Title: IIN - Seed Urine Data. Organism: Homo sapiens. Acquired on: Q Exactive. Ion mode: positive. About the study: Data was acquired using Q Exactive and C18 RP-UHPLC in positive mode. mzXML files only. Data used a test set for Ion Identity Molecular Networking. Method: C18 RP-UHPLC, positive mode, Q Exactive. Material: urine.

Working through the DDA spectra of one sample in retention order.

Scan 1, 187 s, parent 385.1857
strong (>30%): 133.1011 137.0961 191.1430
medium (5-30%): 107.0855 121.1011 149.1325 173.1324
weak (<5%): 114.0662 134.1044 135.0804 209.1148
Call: Likely formula C19H28O8 ([M+H]+, ion C19H29O8+). Likely class: Fatty Acyls. (p = 0.92).
Possible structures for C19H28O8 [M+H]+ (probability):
- CC1=CC(=O)CC(C)(C)C1C=CC(C)OC1OC(C(=O)O)C(O)C(O)C1O (in silico) 0.13
- none of these 0.87

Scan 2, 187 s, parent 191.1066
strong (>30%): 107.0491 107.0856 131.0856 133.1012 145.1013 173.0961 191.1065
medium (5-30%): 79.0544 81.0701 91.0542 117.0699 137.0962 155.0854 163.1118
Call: Main product ions: 145.1013 C11H13+, 133.1012 C10H13+, 131.0856 C10H11+, 107.0856 C8H11+. Ion formula C12H15O2+; adduct and structure open. May be an in-source fragment. (p = 1.00)

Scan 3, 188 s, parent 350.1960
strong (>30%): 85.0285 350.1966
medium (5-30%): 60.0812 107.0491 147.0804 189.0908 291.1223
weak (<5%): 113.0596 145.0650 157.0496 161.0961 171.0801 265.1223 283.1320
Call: Main product ions: 189.0908 C12H13O2+, 85.0285 C4H5O2+. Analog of CAR 5:0; mass difference +104.0262, +C7H4O. So [M+H]+ of C19H27NO5. The scaffold is a hypothesis.

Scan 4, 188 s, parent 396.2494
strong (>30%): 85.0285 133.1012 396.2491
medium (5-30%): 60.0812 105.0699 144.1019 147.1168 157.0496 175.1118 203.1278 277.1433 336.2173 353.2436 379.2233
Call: Level 4: C20H33N3O5 | [M+H]+.

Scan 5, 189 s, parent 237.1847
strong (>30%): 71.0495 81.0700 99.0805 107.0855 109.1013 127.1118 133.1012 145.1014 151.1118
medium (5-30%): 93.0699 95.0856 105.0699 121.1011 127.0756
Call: Peaks explained: 151.1118 C10H15O+, 133.1012 C10H13+, 81.0700 C6H9+. Ion formula C15H25O2+; adduct and structure open. (p = 1.00)

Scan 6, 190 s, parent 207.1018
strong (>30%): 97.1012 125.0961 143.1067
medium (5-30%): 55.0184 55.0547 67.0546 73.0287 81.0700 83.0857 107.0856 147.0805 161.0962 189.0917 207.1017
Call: Fragment formulas: 147.0805 C10H11O+, 125.0961 C8H13O+, 83.0857 C6H11+, 55.0547 C4H7+. Ion formula C12H15O3+; adduct and structure open. (p = 0.91)

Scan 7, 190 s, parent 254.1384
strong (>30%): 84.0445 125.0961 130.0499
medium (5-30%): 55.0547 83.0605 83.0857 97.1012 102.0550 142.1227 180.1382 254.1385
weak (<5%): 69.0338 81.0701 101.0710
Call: Ion formula C13H20NO4+; adduct and structure open. Likely class: Carboxylic acids and derivatives. (p = 0.99)

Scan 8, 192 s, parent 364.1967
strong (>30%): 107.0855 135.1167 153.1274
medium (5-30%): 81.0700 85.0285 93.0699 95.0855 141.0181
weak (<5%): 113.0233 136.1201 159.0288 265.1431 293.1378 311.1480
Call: Fragments: 153.1274 C10H17O+, 141.0181 C6H5O4+, 135.1167 C10H15+, 107.0855 C8H11+, 95.0855 C7H11+, 93.0699 C7H9+. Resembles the [M+NH4]+ spectrum of 2-(hydroxymethyl)-6-(6-hydroxy-6-methyl-3-propan-2-ylcyclohex-3-en-1-yl)oxyoxane-3,4,5-triol (CC(C)C1=CCC(C)(O)C(OC2OC(CO)C(O)C(O)C2O)C1, m/z 350.2173); the precursor differs by +O -H2. Ion C16H30NO8+, neutral C16H26O8. Reads as CH2 oxidized to a carbonyl. The link is tentative.

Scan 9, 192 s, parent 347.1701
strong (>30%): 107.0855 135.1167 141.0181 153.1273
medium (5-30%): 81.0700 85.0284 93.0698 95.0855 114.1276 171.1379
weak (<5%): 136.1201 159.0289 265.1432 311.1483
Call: Main product ions: 153.1273 C10H17O+, 135.1167 C10H15+. Likely formula C16H26O8 ([M+H]+, ion C16H27O8+). (p = 0.86)

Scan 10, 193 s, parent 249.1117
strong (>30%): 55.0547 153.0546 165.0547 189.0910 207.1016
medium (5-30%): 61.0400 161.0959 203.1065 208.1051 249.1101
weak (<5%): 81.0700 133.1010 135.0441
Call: Ion formula C14H17O4+; adduct and structure open. (p = 1.00)

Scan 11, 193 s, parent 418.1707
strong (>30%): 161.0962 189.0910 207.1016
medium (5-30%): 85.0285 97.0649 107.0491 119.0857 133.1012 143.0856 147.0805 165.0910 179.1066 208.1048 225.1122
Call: Assigned ions: 207.1016 C12H15O3+, 189.0910 C12H13O2+, 161.0962 C11H13O+. Ion formula C18H28NO10+; adduct and structure open. (p = 0.99)

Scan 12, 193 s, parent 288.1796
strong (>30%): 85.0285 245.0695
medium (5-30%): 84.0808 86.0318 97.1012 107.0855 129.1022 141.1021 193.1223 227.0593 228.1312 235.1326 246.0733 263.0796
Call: acylcarnitine; CAR 7:1;O; C14H25NO5; [M+H]+. The places of the oxygens and of any double bond are not determined.

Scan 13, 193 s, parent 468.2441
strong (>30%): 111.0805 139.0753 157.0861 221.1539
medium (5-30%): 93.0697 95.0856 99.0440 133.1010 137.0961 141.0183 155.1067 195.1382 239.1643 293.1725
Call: Assigned ions: 239.1643 C14H23O3+, 221.1539 C14H21O2+, 157.0861 C8H13O3+, 155.1067 C9H15O2+, 139.0753 C8H11O2+, 111.0805 C7H11O+. Likely formula C20H34O11 ([M+NH4]+, ion C20H38NO11+). (p = 0.96)

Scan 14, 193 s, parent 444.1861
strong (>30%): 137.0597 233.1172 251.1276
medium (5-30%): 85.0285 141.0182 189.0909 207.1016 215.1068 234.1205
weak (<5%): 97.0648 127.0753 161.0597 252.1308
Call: Fragment formulas: 251.1276 C14H19O4+, 233.1172 C14H17O3+, 137.0597 C8H9O2+. Likely formula C20H26O10 ([M+NH4]+, ion C20H30NO10+). Likely class: Organooxygen compounds. (p = 0.97).
Possible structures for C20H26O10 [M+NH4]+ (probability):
- delta-CEHC glucuronide, Cc1cc(OC2OC(C(=O)O)C(O)C(O)C2O)cc2c1OC(C)(CCC(=O)O)CC2 0.14
- none of these 0.86

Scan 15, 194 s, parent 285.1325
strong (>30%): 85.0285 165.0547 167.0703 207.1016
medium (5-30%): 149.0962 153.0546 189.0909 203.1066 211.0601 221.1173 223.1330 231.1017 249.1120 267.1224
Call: Ion formula C14H21O6+; adduct and structure open. (p = 1.00)

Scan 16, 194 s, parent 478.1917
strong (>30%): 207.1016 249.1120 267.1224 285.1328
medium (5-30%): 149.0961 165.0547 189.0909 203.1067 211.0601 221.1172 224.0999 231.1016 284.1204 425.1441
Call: Likely formula C20H28O12 ([M+NH4]+, ion C20H32NO12+). (p = 0.98)

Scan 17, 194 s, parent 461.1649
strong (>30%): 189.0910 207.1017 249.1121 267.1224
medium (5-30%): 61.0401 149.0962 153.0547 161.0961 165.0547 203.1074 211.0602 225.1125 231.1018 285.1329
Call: Likely formula C20H28O12 ([M+H]+, ion C20H29O12+). (p = 0.94)

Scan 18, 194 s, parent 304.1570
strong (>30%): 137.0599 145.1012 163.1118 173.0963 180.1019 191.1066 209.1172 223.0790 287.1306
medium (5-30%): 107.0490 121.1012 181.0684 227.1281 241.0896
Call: Assigned ions: 287.1306 C14H23O4S+, 191.1066 C12H15O2+. The ion is best explained as C14H26NO4S+.

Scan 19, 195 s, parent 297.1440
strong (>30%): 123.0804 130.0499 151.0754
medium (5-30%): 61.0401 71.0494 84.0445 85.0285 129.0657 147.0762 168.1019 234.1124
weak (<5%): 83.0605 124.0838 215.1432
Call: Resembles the [M+H]+ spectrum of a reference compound (CC=CC=CC(=O)NC(CCC(N)=O)C(=O)O, m/z 241.1183); the precursor differs by +C3H4O. So [M+H]+ of C14H20N2O5. Treat the relationship as a lead only.

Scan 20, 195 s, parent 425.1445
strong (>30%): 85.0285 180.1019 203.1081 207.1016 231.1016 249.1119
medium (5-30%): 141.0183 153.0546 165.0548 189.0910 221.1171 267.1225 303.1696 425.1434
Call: Ion formula C20H25O10+; adduct and structure open. (p = 0.91)

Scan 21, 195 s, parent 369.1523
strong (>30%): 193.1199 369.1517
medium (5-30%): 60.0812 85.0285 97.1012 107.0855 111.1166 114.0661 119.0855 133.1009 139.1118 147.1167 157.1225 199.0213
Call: Fragment formulas: 199.0213 C6H8NaO6+, 193.1199 C10H18NaO2+, 157.1225 C9H17O2+, 85.0285 C4H5O2+. Likely formula C16H26O8 ([M+Na]+, ion C16H26NaO8+). (p = 0.94)

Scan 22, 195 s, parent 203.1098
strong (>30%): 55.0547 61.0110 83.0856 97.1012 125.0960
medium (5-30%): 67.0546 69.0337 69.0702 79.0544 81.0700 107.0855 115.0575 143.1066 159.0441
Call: Ion formula C10H19O2S+; adduct and structure open. (p = 0.98)

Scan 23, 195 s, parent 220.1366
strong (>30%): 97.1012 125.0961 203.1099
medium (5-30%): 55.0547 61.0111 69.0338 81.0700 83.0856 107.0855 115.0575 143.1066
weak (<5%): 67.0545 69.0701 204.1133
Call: Ion formula C10H22NO2S+; adduct and structure open. Likely class: Lactones. (p = 0.96)

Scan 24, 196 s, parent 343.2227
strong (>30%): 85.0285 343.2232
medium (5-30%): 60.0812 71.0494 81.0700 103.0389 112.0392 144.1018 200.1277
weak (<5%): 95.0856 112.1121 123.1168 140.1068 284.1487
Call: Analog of CAR 8:1; mass difference +57.0215, +C2H3NO. Formula C17H30N2O5, [M+H]+. Treat the relationship as a lead only.

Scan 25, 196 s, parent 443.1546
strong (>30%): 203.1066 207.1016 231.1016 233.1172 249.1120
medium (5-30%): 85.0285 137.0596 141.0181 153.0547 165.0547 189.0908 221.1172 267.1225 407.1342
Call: Fragments: 249.1120 C14H17O4+, 233.1172 C14H17O3+, 231.1016 C14H15O3+, 207.1016 C12H15O3+, 203.1066 C13H15O2+, 189.0908 C12H13O2+. Ion formula C20H27O11+; adduct and structure open. (p = 0.99)

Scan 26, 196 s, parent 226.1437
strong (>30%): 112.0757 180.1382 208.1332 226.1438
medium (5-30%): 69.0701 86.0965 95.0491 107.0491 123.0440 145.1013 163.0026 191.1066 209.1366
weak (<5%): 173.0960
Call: Likely formula C12H19NO3 ([M+H]+, ion C12H20NO3+). (p = 0.98)

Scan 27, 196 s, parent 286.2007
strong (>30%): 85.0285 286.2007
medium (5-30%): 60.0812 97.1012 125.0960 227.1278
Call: Ion formula C15H28NO4+; adduct and structure open. Likely class: Fatty Acyls. (p = 1.00)

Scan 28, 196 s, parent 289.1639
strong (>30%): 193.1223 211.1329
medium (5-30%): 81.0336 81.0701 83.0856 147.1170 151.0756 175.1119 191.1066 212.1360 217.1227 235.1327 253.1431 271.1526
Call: Likely formula C14H24O6 ([M+H]+, ion C14H25O6+). (p = 0.82)

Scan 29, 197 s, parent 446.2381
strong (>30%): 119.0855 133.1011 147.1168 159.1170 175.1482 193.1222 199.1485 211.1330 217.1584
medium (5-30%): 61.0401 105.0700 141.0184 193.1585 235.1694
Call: Likely formula C21H32O9 ([M+NH4]+, ion C21H36NO9+). (p = 0.98)

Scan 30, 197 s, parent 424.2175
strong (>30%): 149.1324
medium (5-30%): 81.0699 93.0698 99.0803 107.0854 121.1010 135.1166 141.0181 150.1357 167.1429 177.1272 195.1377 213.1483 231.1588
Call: Peaks explained: 231.1588 C12H23O4+, 213.1483 C12H21O3+, 195.1377 C12H19O2+, 177.1272 C12H17O+, 149.1324 C11H17+, 93.0698 C7H9+. Likely formula C18H30O10 ([M+NH4]+, ion C18H34NO10+). (p = 1.00)
